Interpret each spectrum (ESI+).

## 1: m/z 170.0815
124.076 100 C7H10NO+ (loss of CH2O2)
116.071 13 C5H10NO2+ (loss of C3H2O)
170.082 11 C8H12NO3+ (precursor)
110.060 8 C6H8NO+ (loss of C2H4O2)
152.071 5 C8H10NO2+ (loss of H2O)
128.071 3
111.044 2
Result: The ion is C8H12NO3+. (p = 1.00). Eluted at 146 s.

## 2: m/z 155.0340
99.044 100 C5H7O2+ (loss of C2O2)
127.039 42 C6H7O3+ (loss of CO)
84.021 31
155.034 31 C7H7O4+ (precursor)
113.964 7
112.016 7
95.049 5
95.013 4 C5H3O2+ (loss of C2H4O2)
109.065 3
114.092 3
131.975 3
85.029 2
113.060 2
97.065 2
Result: C7H7O4+; most likely C7H6O4 as [M+H]+. No structure assigned. (p = 0.82). Eluted at 152 s.
Possible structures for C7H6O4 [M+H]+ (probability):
  0.07 2-(3-methoxy-5-oxofuran-2-ylidene)acetaldehyde, COC1=CC(=O)OC1=CC=O
  0.07 COc1cc(C=O)oc1C=O (in silico)
  0.06 5-methoxy-4-oxopyran-2-carbaldehyde, COc1coc(C=O)cc1=O
  0.80 other

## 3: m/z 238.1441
107.049 100 C7H7O+
132.102 61 C6H14NO2+
86.097 55 C5H12N+
143.034 3
238.144 3 C13H20NO3+ (precursor)
Result: C13H20NO3+; most likely C13H19NO3 as [M+H]+. No structure assigned. Class: Carboxylic acids and derivatives. (p = 0.99). Eluted at 152 s.

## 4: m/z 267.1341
235.108 100 C12H15N2O3+ (loss of CH4O)
191.118 88 C11H15N2O+ (loss of C2H4O3)
267.134 59 C13H19N2O4+ (precursor)
101.060 26 C5H9O2+
203.119 14 C12H15N2O+ (loss of CH2O2 + H2O)
249.124 13 C13H17N2O3+ (loss of H2O)
166.087 13 C9H12NO2+
120.081 10 C8H10N+
151.062 9
75.044 8 C3H7O2+
86.097 5 C5H12N+
221.129 5 C12H17N2O2+ (loss of CH2O2)
222.113 5 C12H16NO3+ (loss of CH3NO)
84.081 5 C5H10N+
204.102 4 C12H14NO2+ (loss of CH5NO2)
203.056 4
159.092 4
190.110 4
147.031 4
176.095 4
232.097 3
189.103 3
206.118 3
250.108 3
188.107 3
85.065 3
129.102 3
167.082 3
117.055 2
83.050 2
99.044 2
231.113 2
249.088 2
87.100 2
Result: The ion is C13H19N2O4+. (p = 1.00). Eluted at 154 s.

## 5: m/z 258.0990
164.057 100 C6H6N5O+ (loss of C6H6O)
152.057 93 C5H6N5O+
107.049 84 C7H7O+
258.099 43 C12H12N5O2+ (precursor)
153.041 7 C5H5N4O2+
86.097 6
84.081 5
136.022 3
240.087 3
198.076 3
129.102 3
166.087 3
86.060 3
198.976 3
123.044 3
198.149 2
135.030 2
184.133 2
115.061 2
194.081 2
Result: C12H12N5O2+; most likely C12H11N5O2 as [M+H]+. No structure assigned. Class: Imidazopyrimidines. (p = 0.98). Eluted at 156 s.
Possible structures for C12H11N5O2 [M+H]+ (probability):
  0.48 2-[(4-hydroxyphenyl)methylamino]-1,7-dihydropurin-6-one, O=c1[nH]c(NCc2ccc(O)cc2)nc2nc[nH]c12
  0.52 other

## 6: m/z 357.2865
357.287 100 C18H37N4O3+ (precursor)
114.091 35 C6H12NO+
227.176 33 C12H23N2O2+
244.202 24 C12H26N3O2+
340.260 13 C18H34N3O3+ (loss of NH3)
131.118 11 C6H15N2O+
209.165 7 C12H21N2O+
96.081 6 C6H10N+
339.276 5 C18H35N4O2+ (loss of H2O)
322.249 4 C18H32N3O2+ (loss of H2O + NH3)
226.192 2 C12H24N3O+
113.108 2 C6H13N2+
84.081 1 C5H10N+
107.049 1
228.159 1
86.097 1
Result: C18H37N4O3+; most likely C18H36N4O3 as [M+H]+. No structure assigned. (p = 0.99). Eluted at 161 s.
Possible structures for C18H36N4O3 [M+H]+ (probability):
  0.21 NCCCCCC(=O)NCCCCCC(=O)NCCCCCC(N)=O (in silico)
  0.79 other

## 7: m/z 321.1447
321.146 100 C16H21N2O5+ (precursor)
303.134 49 C16H19N2O4+ (loss of H2O)
229.098 25 C13H13N2O2+ (loss of C3H8O3)
289.118 24 C15H17N2O4+ (loss of CH4O)
271.108 6 C15H15N2O3+ (loss of CH6O2)
84.081 5 C5H10N+
275.139 5 C15H19N2O3+ (loss of CH2O2)
86.097 5 C5H12N+
243.138 5
230.105 5 C13H14N2O2+•
261.123 5 C14H17N2O3+ (loss of C2H4O2)
225.128 5
84.056 5
303.098 5
253.122 5
197.132 4 C15H17+
271.133 4
129.102 3 C6H13N2O+
215.141 3
119.086 3 C9H11+
243.113 3 C14H15N2O2+ (loss of C2H6O3)
229.122 3 C15H17O2+ (loss of CH4N2O3)
183.117 3 C14H15+
107.049 3 C7H7O+
201.103 2 C12H13N2O+
84.045 2 C4H6NO+
173.097 2 C12H13O+
157.102 2 C12H13+
110.071 2
285.149 2
116.071 2
259.146 2
277.156 2
105.070 2
120.081 2
262.217 2
Result: The ion is C16H21N2O5+. (p = 0.99). Eluted at 163 s.

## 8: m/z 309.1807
203.139 100 C9H19N2O3+
107.049 65 C7H7O+
129.102 41 C6H13N2O+
84.081 28 C5H10N+
309.184 22 C16H25N2O4+ (precursor)
291.133 20
144.102 11 C7H14NO2+
126.091 10 C7H12NO+
86.097 9
186.113 8 C9H16NO3+
171.114 6 C8H15N2O2+
131.070 6
277.118 6
273.124 5
154.086 4
85.084 4
291.097 4
153.103 4 C8H13N2O+
124.076 4
263.138 3
292.118 3
161.129 3 C7H17N2O2+
151.076 3
250.144 3
259.107 2
120.081 2 C8H10N+
84.045 2
185.129 2 C9H17N2O2+
277.080 2
75.044 2
Result: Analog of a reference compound (CC(=O)NC(CCCCNCc1ccccc1O)C(=O)O); mass difference +14.0157, +CH2. That gives C16H24N2O4 ([M+H]+). The formula is firmer than the structure. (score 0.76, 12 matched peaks). Eluted at 164 s.

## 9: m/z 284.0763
224.056 100 C10H10NO5+ (loss of C2H4O2)
180.066 17 C9H10NO3+
117.055 14 C5H9O3+
284.076 11 C12H14NO7+ (precursor)
178.050 11 C9H8NO3+
99.044 10 C5H7O2+
128.071 5 C6H10NO2+
134.060 4 C8H8NO+
124.039 3
152.071 3
206.045 3
150.055 2
124.087 2
161.081 2
Result: C12H14NO7+; most likely C12H13NO7 as [M+H]+. No structure assigned. (p = 0.74). Eluted at 164 s.

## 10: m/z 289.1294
188.071 100 C11H10NO2+
289.129 99 C14H17N4O3+ (precursor)
159.092 20 C10H11N2+
170.060 17 C11H8NO+
201.102 16 C12H13N2O+ (loss of C2H4N2O2)
146.060 10 C9H8NO+
116.046 9 C3H6N3O2+
230.092 8 C12H12N3O2+ (loss of C2H5NO)
130.065 7 C9H8N+
184.088 7 C11H10N3+
272.103 6 C14H14N3O3+ (loss of NH3)
174.091 4 C11H12NO+
243.124 4
205.097 2
144.081 2
226.098 2
Result: C14H17N4O3+; most likely C14H16N4O3 as [M+H]+. No structure assigned. Class: Carboxylic acids and derivatives. (p = 0.95). Eluted at 168 s.

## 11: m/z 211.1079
152.071 100 C8H10NO2+ (loss of C2H5NO)
211.108 72 C10H15N2O3+ (precursor)
110.060 43 C6H8NO+
153.066 31 C7H9N2O2+ (loss of C3H6O)
194.081 10 C10H12NO3+ (loss of NH3)
151.087 8 C8H11N2O+ (loss of C2H4O2)
166.087 7 C9H12NO2+ (loss of CH3NO)
134.060 6 C8H8NO+ (loss of C2H7NO2)
124.076 6 C7H10NO+ (loss of C3H5NO2)
84.081 6 C5H10N+
179.081 6 C9H11N2O2+ (loss of CH4O)
85.029 5 C4H5O2+
151.075 5 C9H11O2+ (loss of CH4N2O)
194.118 4
123.081 3
162.055 3
137.060 3
152.106 3
150.092 3
165.055 3
120.045 3
86.096 3
151.040 3
136.040 2
169.098 2
193.103 2
194.045 2
193.134 2
165.091 2
109.065 2
137.071 2
183.114 2
122.051 2
Result: The ion is C10H15N2O3+. (p = 1.00). Eluted at 168 s.

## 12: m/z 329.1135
168.066 100 C8H10NO3+
285.123 28 C16H17N2O3+ (loss of CO2)
329.114 27 C17H17N2O5+ (precursor)
124.076 15 C7H10NO+
243.113 8 C14H15N2O2+ (loss of C3H2O3)
162.055 7 C9H8NO2+
267.113 6 C16H15N2O2+ (loss of CH2O3)
283.107 4
284.179 4
212.071 3
136.076 3
89.060 2
225.103 2
96.081 2
Result: C17H17N2O5+; most likely C17H16N2O5 as [M+H]+. No structure assigned. (p = 0.74). Eluted at 169 s.

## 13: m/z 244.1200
116.071 100 C5H10NO2+
130.050 95 C5H8NO3+
162.076 80 C6H12NO4+ (loss of C5H6O)
84.045 59 C4H6NO+
145.050 30 C6H9O4+ (loss of C5H9NO)
83.086 27 C6H11+
198.149 24
212.092 3
144.066 3
138.069 3
Result: C11H18NO5+; most likely C11H17NO5 as [M+H]+. No structure assigned. Class: Carboxylic acids and derivatives. (p = 0.91). Eluted at 172 s.

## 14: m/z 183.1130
124.076 100 C7H10NO+ (loss of C2H5NO)
166.086 50 C9H12NO2+ (loss of NH3)
183.113 37 C9H15N2O2+ (precursor)
123.091 15
138.091 13 C8H12NO+ (loss of CH3NO)
110.060 10 C6H8NO+ (loss of C3H7NO)
122.088 9
96.081 4 C6H10N+ (loss of C3H5NO2)
Result: The ion is C9H15N2O2+. (p = 1.00). Eluted at 176 s.

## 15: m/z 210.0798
193.053 100 C7H13O4S+ (loss of NH3)
121.032 93 C4H9O2S+ (loss of C3H7NO2)
89.060 69 C4H9O2+
103.021 22 C4H7OS+
210.079 14 C7H16NO4S+ (precursor)
85.011 4
178.086 4
147.047 3
192.138 3
88.039 3
150.092 2
192.101 2
Result: The ion is C7H16NO4S+. Class: Carboxylic acids and derivatives. (p = 0.93). Eluted at 178 s.

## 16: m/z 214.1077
182.081 100 C9H12NO3+ (loss of CH4O)
196.097 64 C10H14NO3+ (loss of H2O)
214.107 34 C10H16NO4+ (precursor)
122.060 25 C7H8NO+ (loss of C3H8O3)
136.076 23 C8H10NO+ (loss of C2H6O3)
186.066 20
168.102 14 C9H14NO2+ (loss of CH2O2)
170.070 14
154.086 13 C8H12NO2+ (loss of C2H4O2)
164.071 13 C9H10NO2+ (loss of CH6O2)
141.001 13
182.047 9
140.070 8 C7H10NO2+ (loss of C3H6O2)
108.081 8 C7H10N+
138.055 8 C7H8NO2+ (loss of C3H8O2)
96.044 7 C5H6NO+
122.024 6
196.132 6
158.027 6
110.060 6 C6H8NO+
154.050 5 C7H8NO3+ (loss of C3H8O)
94.065 4 C6H8N+
107.049 4 C7H7O+
98.097 4
169.050 4
84.081 4
168.066 4
170.082 4
112.076 4
126.055 4
178.123 3
93.070 3
79.055 3
126.091 3
124.076 3
155.071 3
Result: C10H16NO4+; most likely C10H15NO4 as [M+H]+. No structure assigned. (p = 0.92). Eluted at 179 s.

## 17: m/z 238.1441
107.049 100 C7H7O+
132.102 62 C6H14NO2+
86.097 33 C5H12N+
115.075 20 C6H11O2+
220.097 16
238.144 10 C13H20NO3+ (precursor)
133.086 7
206.081 7
89.060 6
114.091 5 C6H12NO+
157.050 4
178.087 4 C10H12NO2+ (loss of C3H8O)
160.076 4
220.135 4
104.071 4
192.101 4
84.081 3
164.071 3
136.076 3
221.140 3
129.055 3
178.098 2
87.044 2
129.102 2
127.039 2
101.060 2
105.074 2
Result: C13H20NO3+; most likely C13H19NO3 as [M+H]+. No structure assigned. Class: Carboxylic acids and derivatives. (p = 0.94). Eluted at 181 s.

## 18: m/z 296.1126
233.081 100 C13H13O4+ (loss of CH5NO2)
137.065 33
102.055 29 C4H8NO2+
172.052 28 C11H8O2+•
296.112 26 C14H18NO6+ (precursor)
136.062 25
163.045 23
250.107 22 C13H16NO4+ (loss of CH2O2)
134.081 14 C5H12NO3+
278.102 13 C14H16NO5+ (loss of H2O)
215.071 10 C13H11O3+ (loss of CH7NO3)
143.034 8 C6H7O4+
162.041 8
134.036 7
86.097 7 C5H12N+
232.097 7 C13H14NO3+ (loss of CH2O2 + H2O)
116.071 5 C5H10NO2+
84.045 5 C4H6NO+
84.081 5 C5H10N+
135.085 4
278.141 4
120.081 4
129.102 4
171.029 4
146.027 4
236.093 3
107.049 3
139.002 3
264.124 3
278.175 2
200.046 2
177.055 2
149.097 2
159.080 2
204.066 2
207.066 2
Result: C14H18NO6+; most likely C14H17NO6 as [M+H]+. No structure assigned. (p = 0.95). Eluted at 187 s.

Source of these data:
Source given for the study: environmental samples
Instrument: Q Exactive
Study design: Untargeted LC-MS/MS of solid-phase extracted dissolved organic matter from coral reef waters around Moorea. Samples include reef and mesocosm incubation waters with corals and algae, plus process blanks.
Setting: coral reef, Moorea
Extract: solid-phase extraction (PPL)
Material: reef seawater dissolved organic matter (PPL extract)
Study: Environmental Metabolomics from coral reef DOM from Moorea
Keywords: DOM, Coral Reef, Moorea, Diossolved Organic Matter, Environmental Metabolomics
